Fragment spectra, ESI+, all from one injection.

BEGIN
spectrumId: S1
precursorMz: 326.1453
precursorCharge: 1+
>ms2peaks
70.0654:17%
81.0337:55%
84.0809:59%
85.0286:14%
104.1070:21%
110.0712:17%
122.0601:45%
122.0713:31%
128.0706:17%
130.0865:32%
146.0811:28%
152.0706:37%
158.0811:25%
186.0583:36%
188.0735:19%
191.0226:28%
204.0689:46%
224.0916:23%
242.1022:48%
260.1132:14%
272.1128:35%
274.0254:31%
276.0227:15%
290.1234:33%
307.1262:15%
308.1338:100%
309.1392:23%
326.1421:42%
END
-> C12H24NO9+; most likely C12H23NO9 as [M+H]+. No structure assigned. Confidence 0.92. It comes off at 0.3 min.
Peaks:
- 70.0654 C4H8N+
- 81.0337 C5H5O+
- 84.0809 C5H10N+
- 85.0286 C4H5O2+
- 104.1070 C5H14NO+
- 122.0601 C7H8NO+
- 128.0706 C6H10NO2+
- 130.0865 C6H12NO2+
- 146.0811 C6H12NO3+
- 152.0706 C8H10NO2+
- 158.0811 C7H12NO3+
- 224.0916 C11H14NO4+
- 242.1022 C11H16NO5+
- 260.1132 C11H18NO6+
- 272.1128 C12H18NO6+
- 290.1234 C12H20NO7+
- 308.1338 C12H22NO8+
- 326.1421 C12H24NO9+ precursor

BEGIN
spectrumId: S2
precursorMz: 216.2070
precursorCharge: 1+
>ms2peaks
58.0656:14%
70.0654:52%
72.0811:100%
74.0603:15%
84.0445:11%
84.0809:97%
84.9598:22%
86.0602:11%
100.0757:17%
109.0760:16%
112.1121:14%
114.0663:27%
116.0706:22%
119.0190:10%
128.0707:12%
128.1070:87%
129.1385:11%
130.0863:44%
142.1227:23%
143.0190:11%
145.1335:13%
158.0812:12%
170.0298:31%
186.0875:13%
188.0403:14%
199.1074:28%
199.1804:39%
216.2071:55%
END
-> C11H26N3O+; most likely C11H25N3O as [M+H]+. No structure assigned. Confidence 0.95. It comes off at 0.3 min.
Peaks:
- 58.0656 C3H8N+
- 70.0654 C4H8N+
- 72.0811 C4H10N+
- 74.0603 C3H8NO+
- 84.0445 C4H6NO+
- 84.0809 C5H10N+
- 86.0602 C4H8NO+
- 100.0757 C5H10NO+
- 109.0760 C6H9N2+
- 112.1121 C7H14N+
- 128.1070 C7H14NO+
- 129.1385 C7H17N2+
- 142.1227 C8H16NO+
- 145.1335 C7H17N2O+
- 199.1804 C11H23N2O+
- 216.2071 C11H26N3O+ precursor

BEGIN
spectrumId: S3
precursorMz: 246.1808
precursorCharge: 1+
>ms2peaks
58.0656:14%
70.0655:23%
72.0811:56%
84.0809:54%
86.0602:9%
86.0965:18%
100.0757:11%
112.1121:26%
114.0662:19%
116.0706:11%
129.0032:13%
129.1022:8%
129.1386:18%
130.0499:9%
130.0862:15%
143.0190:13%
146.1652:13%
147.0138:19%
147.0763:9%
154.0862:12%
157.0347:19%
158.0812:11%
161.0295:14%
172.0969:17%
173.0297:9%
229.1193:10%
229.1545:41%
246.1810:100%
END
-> C11H24N3O3+; most likely C11H23N3O3 as [M+H]+. No structure assigned. Confidence 0.94. It comes off at 0.3 min.
Peaks:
- 58.0656 C3H8N+
- 70.0655 C4H8N+
- 72.0811 C4H10N+
- 84.0809 C5H10N+
- 86.0602 C4H8NO+
- 86.0965 C5H12N+
- 100.0757 C5H10NO+
- 112.1121 C7H14N+
- 114.0662 C4H8N3O+
- 116.0706 C5H10NO2+
- 129.1022 C6H13N2O+
- 129.1386 C7H17N2+
- 130.0499 C5H8NO3+
- 130.0862 C6H12NO2+
- 146.1652 C7H20N3+
- 147.0763 C5H11N2O3+
- 154.0862 C8H12NO2+
- 158.0812 C7H12NO3+
- 172.0969 C8H14NO3+
- 229.1545 C11H21N2O3+
- 246.1810 C11H24N3O3+ precursor
Chance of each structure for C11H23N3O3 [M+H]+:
- N8-succinylspermidine, NCCCNCCCCNC(=O)CCC(=O)O 0.45
- not listed 0.55

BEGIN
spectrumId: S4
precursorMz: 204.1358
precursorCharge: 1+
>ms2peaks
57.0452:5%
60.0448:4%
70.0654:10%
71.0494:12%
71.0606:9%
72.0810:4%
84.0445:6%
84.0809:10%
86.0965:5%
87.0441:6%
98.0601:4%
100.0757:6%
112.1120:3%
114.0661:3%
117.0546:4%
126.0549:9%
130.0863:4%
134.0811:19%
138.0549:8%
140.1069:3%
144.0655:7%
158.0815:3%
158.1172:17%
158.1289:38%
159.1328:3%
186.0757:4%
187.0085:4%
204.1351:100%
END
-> C8H18N3O3+; most likely C8H17N3O3 as [M+H]+. No structure assigned. Confidence 0.93. It comes off at 0.4 min.
Peaks:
- 57.0452 C2H5N2+
- 60.0448 C2H6NO+
- 70.0654 C4H8N+
- 71.0494 C4H7O+
- 71.0606 C3H7N2+
- 72.0810 C4H10N+
- 84.0445 C4H6NO+
- 84.0809 C5H10N+
- 86.0965 C5H12N+
- 87.0441 C4H7O2+
- 98.0601 C5H8NO+
- 100.0757 C5H10NO+
- 112.1120 C7H14N+
- 114.0661 C4H8N3O+
- 117.0546 C5H9O3+
- 126.0549 C6H8NO2+
- 130.0863 C6H12NO2+
- 134.0811 C5H12NO3+
- 144.0655 C6H10NO3+
- 158.0815 C7H12NO3+
- 158.1289 C7H16N3O+
- 204.1351 C8H18N3O3+ precursor
Chance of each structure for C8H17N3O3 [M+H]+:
- CN=C(NC)NCCCC(O)C(=O)O (in silico) 0.19
- not listed 0.81

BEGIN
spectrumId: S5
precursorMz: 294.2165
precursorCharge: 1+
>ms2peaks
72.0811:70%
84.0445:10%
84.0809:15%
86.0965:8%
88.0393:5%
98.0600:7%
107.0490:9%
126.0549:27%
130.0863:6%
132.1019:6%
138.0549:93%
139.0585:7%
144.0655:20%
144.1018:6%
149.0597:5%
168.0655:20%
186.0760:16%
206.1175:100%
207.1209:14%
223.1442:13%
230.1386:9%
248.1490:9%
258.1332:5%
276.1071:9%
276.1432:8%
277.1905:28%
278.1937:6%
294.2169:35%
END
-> C16H28N3O2+; most likely C16H27N3O2 as [M+H]+. No structure assigned. Confidence 0.93. It comes off at 0.4 min.
Peaks:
- 72.0811 C4H10N+
- 84.0445 C4H6NO+
- 84.0809 C5H10N+
- 86.0965 C5H12N+
- 88.0393 C3H6NO2+
- 98.0600 C5H8NO+
- 107.0490 C7H7O+
- 126.0549 C6H8NO2+
- 130.0863 C6H12NO2+
- 132.1019 C6H14NO2+
- 138.0549 C7H8NO2+
- 144.1018 C7H14NO2+
- 149.0597 C9H9O2+
- 206.1175 C12H16NO2+
- 223.1442 C12H19N2O2+
- 277.1905 C16H25N2O2+
- 294.2169 C16H28N3O2+ precursor
Chance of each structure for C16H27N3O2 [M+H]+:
- NCCCCNCCCNC(=O)CCc1ccc(O)cc1 (in silico) 0.17
- NCCCNCCCCNC(=O)CCc1ccc(O)cc1 (in silico) 0.05
- not listed 0.78

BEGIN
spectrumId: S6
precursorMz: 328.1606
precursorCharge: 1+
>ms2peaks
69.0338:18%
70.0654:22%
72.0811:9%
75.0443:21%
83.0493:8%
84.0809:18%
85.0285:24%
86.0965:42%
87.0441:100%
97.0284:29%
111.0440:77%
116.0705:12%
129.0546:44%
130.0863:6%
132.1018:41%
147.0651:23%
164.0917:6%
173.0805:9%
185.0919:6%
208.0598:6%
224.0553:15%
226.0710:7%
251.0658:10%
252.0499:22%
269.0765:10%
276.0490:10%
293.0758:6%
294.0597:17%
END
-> Ion formula C12H26NO9+; adduct and structure open. Confidence 0.99. It comes off at 0.4 min.
Peaks:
- 69.0338 C4H5O+
- 75.0443 C3H7O2+
- 83.0493 C5H7O+
- 85.0285 C4H5O2+
- 87.0441 C4H7O2+
- 97.0284 C5H5O2+
- 111.0440 C6H7O2+
- 129.0546 C6H9O3+
- 147.0651 C6H11O4+
- 164.0917 C6H14NO4+
- 173.0805 C8H13O4+
- 226.0710 C10H12NO5+

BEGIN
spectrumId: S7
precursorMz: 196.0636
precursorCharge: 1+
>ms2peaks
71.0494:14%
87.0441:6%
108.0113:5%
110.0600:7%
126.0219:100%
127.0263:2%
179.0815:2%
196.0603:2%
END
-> C6H14NO4S+; most likely C6H13NO4S as [M+H]+. No structure assigned. Confidence 0.98. It comes off at 0.4 min.
Peaks:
- 71.0494 C4H7O+
- 87.0441 C4H7O2+
- 108.0113 C2H6NO2S+
- 110.0600 C6H8NO+
- 126.0219 C2H8NO3S+
Chance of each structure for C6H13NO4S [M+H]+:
- 2-(butanoylamino)ethanesulfonic acid, CCCC(=O)NCCS(=O)(=O)O (in silico) 0.14
- not listed 0.86

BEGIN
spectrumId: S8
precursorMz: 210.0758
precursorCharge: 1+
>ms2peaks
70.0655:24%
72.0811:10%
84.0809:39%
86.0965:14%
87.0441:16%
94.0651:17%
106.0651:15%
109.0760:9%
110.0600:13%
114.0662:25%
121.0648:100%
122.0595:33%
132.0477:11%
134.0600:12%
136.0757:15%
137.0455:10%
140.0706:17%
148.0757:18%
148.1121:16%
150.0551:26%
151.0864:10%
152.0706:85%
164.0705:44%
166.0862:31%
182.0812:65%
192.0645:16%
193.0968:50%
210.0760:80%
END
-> C10H12NO4+; most likely C10H11NO4 as [M+H]+. No structure assigned. Confidence 0.93. It comes off at 0.4 min.
Peaks:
- 70.0655 C4H8N+
- 87.0441 C4H7O2+
- 94.0651 C6H8N+
- 106.0651 C7H8N+
- 110.0600 C6H8NO+
- 121.0648 C8H9O+
- 122.0595 C7H8NO+
- 134.0600 C8H8NO+
- 136.0757 C8H10NO+
- 140.0706 C7H10NO2+
- 148.0757 C9H10NO+
- 150.0551 C8H8NO2+
- 152.0706 C8H10NO2+
- 164.0705 C9H10NO2+
- 166.0862 C9H12NO2+
- 182.0812 C9H12NO3+
- 192.0645 C10H10NO3+
- 210.0760 C10H12NO4+ precursor

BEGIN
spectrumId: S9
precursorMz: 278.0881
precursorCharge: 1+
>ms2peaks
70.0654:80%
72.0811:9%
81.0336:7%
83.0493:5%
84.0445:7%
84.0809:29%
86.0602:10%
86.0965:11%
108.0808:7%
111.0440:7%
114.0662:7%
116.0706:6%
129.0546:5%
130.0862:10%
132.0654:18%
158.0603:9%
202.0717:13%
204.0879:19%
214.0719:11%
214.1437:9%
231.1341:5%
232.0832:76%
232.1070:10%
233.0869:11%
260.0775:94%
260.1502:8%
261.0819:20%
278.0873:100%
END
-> Ion C11H12N5O4+; neutral C11H11N5O4, RDBE 9; structure open. It comes off at 0.5 min.
Peaks:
- 70.0654 C4H8N+
- 81.0336 C5H5O+
- 83.0493 C5H7O+
- 84.0445 C4H6NO+
- 86.0602 C4H8NO+
- 108.0808 C7H10N+
- 111.0440 C6H7O2+
- 114.0662 C4H8N3O+
- 129.0546 C6H9O3+
- 202.0717 C9H8N5O+
- 204.0879 C9H10N5O+
- 214.0719 C10H8N5O+
- 232.0832 C10H10N5O2+
- 260.0775 C11H10N5O3+
- 278.0873 C11H12N5O4+ precursor

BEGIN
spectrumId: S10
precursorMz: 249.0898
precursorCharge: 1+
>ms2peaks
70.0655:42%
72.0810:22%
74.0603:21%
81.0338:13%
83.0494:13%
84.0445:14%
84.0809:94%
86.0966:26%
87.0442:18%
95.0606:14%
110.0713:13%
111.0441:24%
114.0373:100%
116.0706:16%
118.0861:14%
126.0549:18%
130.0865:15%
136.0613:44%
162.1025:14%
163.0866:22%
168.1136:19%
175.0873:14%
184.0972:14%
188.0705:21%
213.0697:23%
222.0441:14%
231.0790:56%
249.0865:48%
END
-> Ion formula probably C9H17N2O4S+. Confidence 0.57. It comes off at 0.5 min.
Peaks:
- 70.0655 C4H8N+
- 72.0810 C4H10N+
- 74.0603 C3H8NO+
- 81.0338 C5H5O+
- 83.0494 C5H7O+
- 84.0445 C4H6NO+
- 84.0809 C5H10N+
- 86.0966 C5H12N+
- 87.0442 C4H7O2+
- 95.0606 C5H7N2+
- 111.0441 C6H7O2+
- 114.0373 C5H8NS+
- 116.0706 C5H10NO2+
- 118.0861 C5H12NO2+
- 126.0549 C6H8NO2+
- 130.0865 C6H12NO2+
- 136.0613 C4H10NO4+
- 163.0866 C9H11N2O+
- 184.0972 C9H14NO3+
- 213.0697 C9H13N2O2S+
- 231.0790 C9H15N2O3S+
Chance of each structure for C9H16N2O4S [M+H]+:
- CCNC1=NC2C(OC(CO)C(O)C2O)S1 0.10
- not listed 0.90

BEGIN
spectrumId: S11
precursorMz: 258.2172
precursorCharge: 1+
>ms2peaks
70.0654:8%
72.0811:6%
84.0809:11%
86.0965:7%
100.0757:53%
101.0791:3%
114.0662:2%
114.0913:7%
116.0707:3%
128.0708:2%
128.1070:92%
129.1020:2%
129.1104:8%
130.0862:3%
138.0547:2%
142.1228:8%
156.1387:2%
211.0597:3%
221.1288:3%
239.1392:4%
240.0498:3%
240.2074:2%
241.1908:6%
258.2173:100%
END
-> C13H28N3O2+; most likely C13H27N3O2 as [M+H]+. No structure assigned. Confidence 0.84. It comes off at 0.6 min.
Peaks:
- 70.0654 C4H8N+
- 72.0811 C4H10N+
- 84.0809 C5H10N+
- 86.0965 C5H12N+
- 100.0757 C5H10NO+
- 114.0913 C6H12NO+
- 128.1070 C7H14NO+
- 142.1228 C8H16NO+
- 241.1908 C13H25N2O2+
- 258.2173 C13H28N3O2+ precursor
Chance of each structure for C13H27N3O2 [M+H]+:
- CCCC(=O)NCCCCNCCCNC(C)=O (in silico) 0.12
- CCCC(=O)NCCCNCCCCNC(C)=O (in silico) 0.07
- not listed 0.81

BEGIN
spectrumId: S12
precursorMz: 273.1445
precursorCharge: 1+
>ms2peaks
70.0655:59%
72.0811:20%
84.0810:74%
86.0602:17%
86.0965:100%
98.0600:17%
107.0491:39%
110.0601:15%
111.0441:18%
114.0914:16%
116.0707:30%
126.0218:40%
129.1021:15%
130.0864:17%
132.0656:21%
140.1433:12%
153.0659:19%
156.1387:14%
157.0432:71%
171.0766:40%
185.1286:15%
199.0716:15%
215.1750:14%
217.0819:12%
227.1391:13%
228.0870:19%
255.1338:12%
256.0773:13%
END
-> C12H21N2O5+; most likely C12H20N2O5 as [M+H]+. No structure assigned. Likely class: Carboxylic acids and derivatives. Confidence 0.90. It comes off at 0.7 min.
Peaks:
- 70.0655 C4H8N+
- 72.0811 C4H10N+
- 84.0810 C5H10N+
- 86.0602 C4H8NO+
- 86.0965 C5H12N+
- 98.0600 C5H8NO+
- 107.0491 C7H7O+
- 110.0601 C6H8NO+
- 111.0441 C6H7O2+
- 114.0914 C6H12NO+
- 116.0707 C5H10NO2+
- 129.1021 C6H13N2O+
- 130.0864 C6H12NO2+
- 132.0656 C5H10NO3+
- 140.1433 C9H18N+
- 153.0659 C7H9N2O2+
- 156.1387 C9H18NO+
- 171.0766 C7H11N2O3+
- 185.1286 C9H17N2O2+
- 199.0716 C8H11N2O4+
- 217.0819 C8H13N2O5+
- 227.1391 C11H19N2O3+
- 228.0870 C10H14NO5+
- 255.1338 C12H19N2O4+

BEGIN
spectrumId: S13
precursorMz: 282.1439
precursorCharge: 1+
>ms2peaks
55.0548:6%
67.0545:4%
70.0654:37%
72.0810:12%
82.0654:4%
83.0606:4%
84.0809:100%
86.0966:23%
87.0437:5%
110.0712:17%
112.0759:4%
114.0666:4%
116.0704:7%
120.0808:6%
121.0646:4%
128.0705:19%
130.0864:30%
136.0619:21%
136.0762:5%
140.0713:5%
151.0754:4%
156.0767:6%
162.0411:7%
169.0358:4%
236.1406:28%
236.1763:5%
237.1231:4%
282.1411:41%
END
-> Formula C13H19N3O4 ([M+H]+), rings plus double bonds: 6. No structure assigned. It comes off at 0.9 min.
Peaks:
- 55.0548 C4H7+
- 67.0545 C5H7+
- 70.0654 C4H8N+
- 72.0810 C4H10N+
- 83.0606 C4H7N2+
- 84.0809 C5H10N+
- 86.0966 C5H12N+
- 87.0437 C4H7O2+
- 110.0712 C5H8N3+
- 114.0666 C4H8N3O+
- 116.0704 C5H10NO2+
- 120.0808 C8H10N+
- 121.0646 C8H9O+
- 128.0705 C6H10NO2+
- 130.0864 C6H12NO2+
- 136.0762 C8H10NO+
- 140.0713 C7H10NO2+
- 156.0767 C6H10N3O2+
- 236.1406 C12H18N3O2+
- 237.1231 C12H17N2O3+

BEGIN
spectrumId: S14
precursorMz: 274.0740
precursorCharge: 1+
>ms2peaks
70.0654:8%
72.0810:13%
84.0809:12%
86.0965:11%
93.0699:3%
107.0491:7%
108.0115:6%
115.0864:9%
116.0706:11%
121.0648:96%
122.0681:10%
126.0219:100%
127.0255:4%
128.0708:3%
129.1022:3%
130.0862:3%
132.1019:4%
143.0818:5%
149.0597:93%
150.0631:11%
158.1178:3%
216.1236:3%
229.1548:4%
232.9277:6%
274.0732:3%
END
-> C11H16NO5S+; most likely C11H15NO5S as [M+H]+. No structure assigned. Confidence 0.99. It comes off at 1.0 min.
Peaks:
- 70.0654 C4H8N+
- 72.0810 C4H10N+
- 84.0809 C5H10N+
- 86.0965 C5H12N+
- 107.0491 C7H7O+
- 108.0115 C2H6NO2S+
- 116.0706 C5H10NO2+
- 121.0648 C8H9O+
- 126.0219 C2H8NO3S+
- 149.0597 C9H9O2+
- 274.0732 C11H16NO5S+ precursor
Chance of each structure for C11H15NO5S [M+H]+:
- O=C(CCc1cccc(O)c1)NCCS(=O)(=O)O (in silico) 0.19
- not listed 0.81

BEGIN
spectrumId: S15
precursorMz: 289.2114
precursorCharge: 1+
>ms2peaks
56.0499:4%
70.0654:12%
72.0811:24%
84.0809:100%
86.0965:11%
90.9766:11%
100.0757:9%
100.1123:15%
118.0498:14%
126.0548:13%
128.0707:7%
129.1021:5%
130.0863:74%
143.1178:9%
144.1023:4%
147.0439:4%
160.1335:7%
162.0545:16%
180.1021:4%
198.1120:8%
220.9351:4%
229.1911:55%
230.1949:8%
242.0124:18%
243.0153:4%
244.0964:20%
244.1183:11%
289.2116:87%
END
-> C14H29N2O4+; most likely C14H28N2O4 as [M+H]+. No structure assigned. Likely class: Carboxylic acids and derivatives. Confidence 0.92. It comes off at 1.1 min.
Peaks:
- 70.0654 C4H8N+
- 72.0811 C4H10N+
- 84.0809 C5H10N+
- 86.0965 C5H12N+
- 100.0757 C5H10NO+
- 100.1123 C6H14N+
- 118.0498 C4H8NO3+
- 126.0548 C6H8NO2+
- 128.0707 C6H10NO2+
- 129.1021 C6H13N2O+
- 130.0863 C6H12NO2+
- 143.1178 C7H15N2O+
- 160.1335 C8H18NO2+
- 229.1911 C12H25N2O2+
- 289.2116 C14H29N2O4+ precursor

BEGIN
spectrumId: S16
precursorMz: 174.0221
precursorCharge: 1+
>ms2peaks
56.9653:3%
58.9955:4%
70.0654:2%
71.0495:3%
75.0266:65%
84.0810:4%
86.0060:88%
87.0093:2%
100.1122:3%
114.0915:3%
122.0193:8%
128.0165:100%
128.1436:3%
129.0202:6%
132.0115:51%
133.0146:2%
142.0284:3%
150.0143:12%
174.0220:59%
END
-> C6H8NO3S+; most likely C6H7NO3S as [M+H]+. No structure assigned. Confidence 0.88. It comes off at 1.1 min.
Peaks:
- 75.0266 C3H7S+
- 86.0060 C3H4NS+
- 128.0165 C5H6NOS+
- 132.0115 C4H6NO2S+
- 174.0220 C6H8NO3S+ precursor
Chance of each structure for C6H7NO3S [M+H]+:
- CC(=O)C1=NC(C(=O)O)CS1 (in silico) 0.17
- 7-oxo-4-thia-1-azabicyclo[3.2.0]heptane-2-carboxylic acid, O=C(O)C1CSC2CC(=O)N21 0.11
- 7-oxo-4-thia-1-azabicyclo[3.2.0]heptane-3-carboxylic acid, O=C(O)C1CN2C(=O)CC2S1 0.04
- not listed 0.68

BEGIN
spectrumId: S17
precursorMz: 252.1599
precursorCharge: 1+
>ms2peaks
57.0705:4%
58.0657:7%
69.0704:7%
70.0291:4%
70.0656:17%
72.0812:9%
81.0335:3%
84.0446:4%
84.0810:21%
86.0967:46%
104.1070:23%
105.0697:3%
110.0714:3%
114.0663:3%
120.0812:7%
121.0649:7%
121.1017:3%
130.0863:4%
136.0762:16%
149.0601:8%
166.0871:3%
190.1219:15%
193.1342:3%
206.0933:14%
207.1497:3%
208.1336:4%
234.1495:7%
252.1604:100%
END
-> Ion formula probably C14H22NO3+. Confidence 0.70. It comes off at 1.2 min.
Peaks:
- 57.0705 C4H9+
- 58.0657 C3H8N+
- 69.0704 C5H9+
- 70.0291 C3H4NO+
- 70.0656 C4H8N+
- 72.0812 C4H10N+
- 81.0335 C5H5O+
- 84.0446 C4H6NO+
- 84.0810 C5H10N+
- 86.0967 C5H12N+
- 104.1070 C5H14NO+
- 105.0697 C8H9+
- 120.0812 C8H10N+
- 121.0649 C8H9O+
- 130.0863 C6H12NO2+
- 136.0762 C8H10NO+
- 149.0601 C9H9O2+
- 166.0871 C9H12NO2+
- 190.1219 C12H16NO+
- 206.0933 C12H14O3+•
- 208.1336 C12H18NO2+
- 234.1495 C14H20NO2+
- 252.1604 C14H22NO3+ precursor

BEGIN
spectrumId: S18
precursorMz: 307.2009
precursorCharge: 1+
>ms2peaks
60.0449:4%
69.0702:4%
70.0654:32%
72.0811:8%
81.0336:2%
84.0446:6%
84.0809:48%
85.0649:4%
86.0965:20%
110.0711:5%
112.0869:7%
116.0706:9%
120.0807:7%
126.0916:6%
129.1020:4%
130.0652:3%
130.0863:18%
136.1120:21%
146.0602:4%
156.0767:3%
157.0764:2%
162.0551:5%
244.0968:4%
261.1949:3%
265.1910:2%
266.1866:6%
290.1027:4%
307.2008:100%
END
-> C17H27N2O3+; most likely C17H26N2O3 as [M+H]+. No structure assigned. Confidence 0.77. It comes off at 1.7 min.
Peaks:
- 60.0449 C2H6NO+
- 69.0702 C5H9+
- 70.0654 C4H8N+
- 72.0811 C4H10N+
- 81.0336 C5H5O+
- 84.0446 C4H6NO+
- 84.0809 C5H10N+
- 85.0649 C5H9O+
- 86.0965 C5H12N+
- 116.0706 C5H10NO2+
- 120.0807 C8H10N+
- 126.0916 C7H12NO+
- 129.1020 C6H13N2O+
- 130.0652 C9H8N+
- 130.0863 C6H12NO2+
- 136.1120 C9H14N+
- 146.0602 C9H8NO+
- 157.0764 C10H9N2+
- 162.0551 C9H8NO2+
- 261.1949 C16H25N2O+
- 265.1910 C15H25N2O2+
- 266.1866 C16H26O3+•
- 307.2008 C17H27N2O3+ precursor
Chance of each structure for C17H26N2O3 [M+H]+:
- CC(=O)NC(CCCCNCCCc1ccccc1)C(=O)O (in silico) 0.15
- not listed 0.85

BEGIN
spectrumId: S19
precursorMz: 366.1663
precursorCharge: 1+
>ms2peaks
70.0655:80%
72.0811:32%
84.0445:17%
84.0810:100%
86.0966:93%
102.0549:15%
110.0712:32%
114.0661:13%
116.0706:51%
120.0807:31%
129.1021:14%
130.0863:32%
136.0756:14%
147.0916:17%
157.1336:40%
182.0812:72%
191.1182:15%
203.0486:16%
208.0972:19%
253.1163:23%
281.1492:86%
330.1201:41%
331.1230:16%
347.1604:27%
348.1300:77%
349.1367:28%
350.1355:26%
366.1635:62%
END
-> C17H24N3O6+; most likely C17H23N3O6 as [M+H]+. No structure assigned. Confidence 0.91. It comes off at 1.8 min.
Peaks:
- 70.0655 C4H8N+
- 72.0811 C4H10N+
- 84.0445 C4H6NO+
- 84.0810 C5H10N+
- 86.0966 C5H12N+
- 102.0549 C4H8NO2+
- 110.0712 C5H8N3+
- 114.0661 C4H8N3O+
- 116.0706 C5H10NO2+
- 120.0807 C8H10N+
- 129.1021 C6H13N2O+
- 130.0863 C6H12NO2+
- 136.0756 C8H10NO+
- 147.0916 C9H11N2+
- 157.1336 C8H17N2O+
- 182.0812 C9H12NO3+
- 191.1182 C11H15N2O+
- 208.0972 C11H14NO3+
- 281.1492 C14H21N2O4+
- 330.1201 C17H18N2O5+•
- 348.1300 C17H20N2O6+•
- 366.1635 C17H24N3O6+ precursor

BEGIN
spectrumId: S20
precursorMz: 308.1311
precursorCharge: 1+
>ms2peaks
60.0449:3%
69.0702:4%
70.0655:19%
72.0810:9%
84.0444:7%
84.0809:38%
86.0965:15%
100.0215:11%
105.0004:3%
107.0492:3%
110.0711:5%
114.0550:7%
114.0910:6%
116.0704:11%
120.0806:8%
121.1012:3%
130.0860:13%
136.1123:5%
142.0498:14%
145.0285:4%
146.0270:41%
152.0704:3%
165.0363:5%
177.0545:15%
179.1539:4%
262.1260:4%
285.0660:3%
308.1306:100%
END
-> Formula only (level 4): C16H21NO3S, [M+H]+. It comes off at 1.9 min.
Peaks:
- 60.0449 C2H6NO+
- 69.0702 C5H9+
- 70.0655 C4H8N+
- 72.0810 C4H10N+
- 84.0444 C4H6NO+
- 84.0809 C5H10N+
- 86.0965 C5H12N+
- 100.0215 C4H6NS+
- 105.0004 C3H5O2S+
- 107.0492 C7H7O+
- 114.0550 C5H8NO2+
- 114.0910 C6H12NO+
- 116.0704 C5H10NO2+
- 120.0806 C8H10N+
- 130.0860 C6H12NO2+
- 136.1123 C9H14N+
- 142.0498 C6H8NO3+
- 145.0285 C9H5O2+
- 146.0270 C5H8NO2S+
- 152.0704 C8H10NO2+
- 165.0363 C9H9OS+
- 177.0545 C10H9O3+
- 262.1260 C15H20NOS+
- 308.1306 C16H22NO3S+ precursor

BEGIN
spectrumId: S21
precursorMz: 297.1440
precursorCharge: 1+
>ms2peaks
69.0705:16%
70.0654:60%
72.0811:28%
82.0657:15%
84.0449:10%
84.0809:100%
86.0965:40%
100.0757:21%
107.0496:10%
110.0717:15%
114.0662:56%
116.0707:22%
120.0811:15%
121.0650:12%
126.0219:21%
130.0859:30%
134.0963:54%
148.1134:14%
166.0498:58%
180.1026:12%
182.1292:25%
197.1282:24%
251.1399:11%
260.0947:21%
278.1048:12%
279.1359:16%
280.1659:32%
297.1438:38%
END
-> C14H21N2O5+; most likely C14H20N2O5 as [M+H]+. No structure assigned. Confidence 0.80. It comes off at 1.9 min.
Peaks:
- 69.0705 C5H9+
- 70.0654 C4H8N+
- 72.0811 C4H10N+
- 82.0657 C5H8N+
- 84.0449 C4H6NO+
- 84.0809 C5H10N+
- 86.0965 C5H12N+
- 100.0757 C5H10NO+
- 107.0496 C7H7O+
- 116.0707 C5H10NO2+
- 120.0811 C8H10N+
- 121.0650 C8H9O+
- 130.0859 C6H12NO2+
- 134.0963 C9H12N+
- 166.0498 C8H8NO3+
- 180.1026 C10H14NO2+
- 197.1282 C10H17N2O2+
- 251.1399 C13H19N2O3+
- 297.1438 C14H21N2O5+ precursor

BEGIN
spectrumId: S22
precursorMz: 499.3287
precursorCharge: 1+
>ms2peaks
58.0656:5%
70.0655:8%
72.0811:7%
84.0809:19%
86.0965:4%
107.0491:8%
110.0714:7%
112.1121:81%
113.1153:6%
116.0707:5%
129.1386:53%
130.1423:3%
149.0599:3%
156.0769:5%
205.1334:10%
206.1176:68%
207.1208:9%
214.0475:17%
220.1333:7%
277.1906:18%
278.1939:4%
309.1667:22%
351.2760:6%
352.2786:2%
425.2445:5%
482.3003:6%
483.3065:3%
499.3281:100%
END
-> C28H43N4O4+; most likely C28H42N4O4 as [M+H]+. No structure assigned. Confidence 0.98. It comes off at 1.9 min.
Peaks:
- 58.0656 C3H8N+
- 70.0655 C4H8N+
- 72.0811 C4H10N+
- 84.0809 C5H10N+
- 86.0965 C5H12N+
- 107.0491 C7H7O+
- 110.0714 C5H8N3+
- 112.1121 C7H14N+
- 116.0707 C5H10NO2+
- 129.1386 C7H17N2+
- 149.0599 C9H9O2+
- 156.0769 C6H10N3O2+
- 205.1334 C12H17N2O+
- 206.1176 C12H16NO2+
- 214.0475 C10H6N4O2+•
- 220.1333 C13H18NO2+
- 277.1906 C16H25N2O2+
- 309.1667 C15H23N3O4+•
- 351.2760 C19H35N4O2+
- 425.2445 C25H33N2O4+
- 482.3003 C28H40N3O4+
- 499.3281 C28H43N4O4+ precursor
Chance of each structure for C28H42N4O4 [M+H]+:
- O=C(CCc1ccccc1O)NCCCNCCCCNCCCNC(=O)CCc1ccccc1O 0.21
- NCCCNCCCCN(CCCNC(=O)CCc1ccc(O)cc1)C(=O)CCc1ccc(O)cc1 (in silico) 0.03
- not listed 0.76

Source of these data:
Species: Mus musculus
Instrument: Q Exactive
Preparation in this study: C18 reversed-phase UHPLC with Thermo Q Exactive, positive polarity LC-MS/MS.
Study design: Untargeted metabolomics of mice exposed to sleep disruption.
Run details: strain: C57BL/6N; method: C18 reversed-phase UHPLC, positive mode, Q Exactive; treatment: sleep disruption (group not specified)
Data set: ONR MouseStudy
MassIVE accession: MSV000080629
